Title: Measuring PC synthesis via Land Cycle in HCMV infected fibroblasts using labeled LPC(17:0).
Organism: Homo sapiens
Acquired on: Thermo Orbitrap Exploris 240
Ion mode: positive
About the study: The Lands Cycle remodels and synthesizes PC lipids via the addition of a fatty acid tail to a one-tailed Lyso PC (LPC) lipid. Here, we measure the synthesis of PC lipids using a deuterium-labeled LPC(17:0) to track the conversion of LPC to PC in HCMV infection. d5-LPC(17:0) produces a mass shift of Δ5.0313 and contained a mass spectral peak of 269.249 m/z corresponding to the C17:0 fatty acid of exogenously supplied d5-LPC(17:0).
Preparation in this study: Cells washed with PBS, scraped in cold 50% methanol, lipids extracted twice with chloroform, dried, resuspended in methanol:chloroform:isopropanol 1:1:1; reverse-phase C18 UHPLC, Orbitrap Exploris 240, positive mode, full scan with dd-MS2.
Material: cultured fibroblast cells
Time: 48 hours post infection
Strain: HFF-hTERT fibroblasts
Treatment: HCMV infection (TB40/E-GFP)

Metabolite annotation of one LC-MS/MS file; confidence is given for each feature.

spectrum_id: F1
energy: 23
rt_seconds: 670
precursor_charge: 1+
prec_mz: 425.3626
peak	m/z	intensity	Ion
1	52.037	1
2	57.070	4	C4H9+
3	71.086	4	C5H11+
4	81.070	7	C6H9+
5	83.085	3	C6H11+
6	85.101	2	C6H13+
7	95.085	3	C7H11+
8	98.924	1
9	99.081	2	C6H11O+
10	103.135	1
11	109.101	2	C8H13+
12	127.112	5	C8H15O+
13	155.143	8	C10H19O+
14	183.174	2	C12H23O+
15	200.168	1
16	357.150	2
17	384.952	1
18	425.362	100	precursor
-> Ion formula C26H49O4+; adduct and structure open.

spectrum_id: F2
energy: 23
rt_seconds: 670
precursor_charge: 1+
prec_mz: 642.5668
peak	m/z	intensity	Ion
1	89.937	16
2	102.128	65
3	162.954	16
4	215.998	17
5	243.813	17
6	397.331	36	C24H45O4+
7	425.364	40	C26H49O4+
8	453.394	100	C28H53O4+
9	481.426	86	C30H57O4+
-> Ion formula C38H76NO6+; adduct and structure open. Class: Glycerolipids.

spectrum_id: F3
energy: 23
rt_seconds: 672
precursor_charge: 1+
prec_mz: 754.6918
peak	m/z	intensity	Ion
1	85.101	25	C6H13+
2	102.128	100
3	226.238	21
4	371.806	19
5	430.811	20
6	443.416	25
7	481.428	44
8	537.488	33	C34H65O4+
-> Ion formula C46H92NO6+; adduct and structure open. Class: Glycerolipids.

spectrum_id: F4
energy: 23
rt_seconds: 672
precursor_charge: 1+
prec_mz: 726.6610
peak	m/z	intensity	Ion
1	78.973	17
2	102.128	100
3	373.152	21
4	425.362	26	C26H49O4+
5	509.455	40	C32H61O4+
6	537.487	37	C34H65O4+
-> Ion formula C44H88NO6+; adduct and structure open. Class: Glycerolipids.

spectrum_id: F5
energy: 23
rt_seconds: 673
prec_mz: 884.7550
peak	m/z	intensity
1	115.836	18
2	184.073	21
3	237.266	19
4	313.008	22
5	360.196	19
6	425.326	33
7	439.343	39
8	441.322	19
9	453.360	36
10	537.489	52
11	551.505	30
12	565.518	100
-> Unknown.

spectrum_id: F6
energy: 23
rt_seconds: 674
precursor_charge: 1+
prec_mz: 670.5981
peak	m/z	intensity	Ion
1	72.966	16
2	102.128	100
3	108.862	18
4	309.147	17
5	369.300	19	C22H41O4+
6	425.362	23	C26H49O4+
7	453.394	23	C28H53O4+
8	481.425	63	C30H57O4+
9	509.457	59	C32H61O4+
10	563.108	20
11	624.759	19
12	629.215	20
-> Ion formula C40H80NO6+; adduct and structure open. Class: Glycerolipids.

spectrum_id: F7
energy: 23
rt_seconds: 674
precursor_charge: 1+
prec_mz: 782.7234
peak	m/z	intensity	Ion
1	102.128	64
2	104.903	9
3	163.961	12
4	181.820	12
5	184.074	16	C9H12O4+•
6	293.217	10
7	481.424	78	C30H57O4+
8	495.435	13
9	509.456	72	C32H61O4+
10	537.488	100	C34H65O4+
11	565.520	84	C36H69O4+
12	588.659	12
13	593.551	72	C38H73O4+
14	597.573	14
15	599.503	18
16	621.581	31	C40H77O4+
17	723.497	18
-> Ion formula C48H96NO6+; adduct and structure open. Class: Glycerolipids.

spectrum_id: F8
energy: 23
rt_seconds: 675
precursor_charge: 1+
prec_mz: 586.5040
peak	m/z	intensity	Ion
1	74.963	11
2	89.060	27
3	99.062	11
4	133.086	20
5	303.948	11
6	369.301	16
7	397.331	85	C24H45O4+
8	425.363	100	C26H49O4+
9	459.335	11
-> Tentative composition C34H68NO6+.

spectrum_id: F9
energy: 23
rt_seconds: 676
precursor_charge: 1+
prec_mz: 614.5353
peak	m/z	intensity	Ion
1	120.080	16
2	124.103	17
3	177.113	20
4	357.068	27
5	369.300	25	C22H41O4+
6	397.332	43	C24H45O4+
7	425.363	100	C26H49O4+
8	434.997	16
9	453.394	74	C28H53O4+
10	521.473	16
-> Likely formula C36H68O6 ([M+NH4]+, ion C36H72NO6+). Class: Glycerolipids.

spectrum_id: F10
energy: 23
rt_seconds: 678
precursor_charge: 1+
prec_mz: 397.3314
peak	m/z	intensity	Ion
1	57.070	7	C4H9+
2	67.054	1	C5H7+
3	71.085	4	C5H11+
4	81.070	8	C6H9+
5	83.086	1	C6H11+
6	85.101	1	C6H13+
7	95.085	3	C7H11+
8	99.080	3	C6H11O+
9	109.101	2	C8H13+
10	127.112	13	C8H15O+
11	137.132	1	C10H17+
12	155.143	12	C10H19O+
13	397.331	100	precursor
-> Ion formula C24H45O4+; adduct and structure open. Class: Fatty Acyls.

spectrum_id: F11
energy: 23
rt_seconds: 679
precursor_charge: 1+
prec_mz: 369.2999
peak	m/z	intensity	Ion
1	57.070	13	C4H9+
2	67.054	1	C5H7+
3	71.086	1	C5H11+
4	81.070	6	C6H9+
5	90.998	1
6	99.080	3	C6H11O+
7	109.101	2	C8H13+
8	127.112	25	C8H15O+
9	145.122	1	C8H17O2+
10	161.132	1	C12H17+
11	172.157	1
12	206.099	1
13	225.185	1	C14H25O2+
14	327.079	1
15	369.300	100	precursor
-> Ion formula C22H41O4+; adduct and structure open. Class: Fatty Acyls.

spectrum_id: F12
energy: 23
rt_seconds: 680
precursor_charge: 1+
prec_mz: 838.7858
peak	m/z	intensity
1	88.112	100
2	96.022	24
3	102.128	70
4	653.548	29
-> Ion formula C52H104NO6+; adduct and structure open. Class: Glycerolipids.
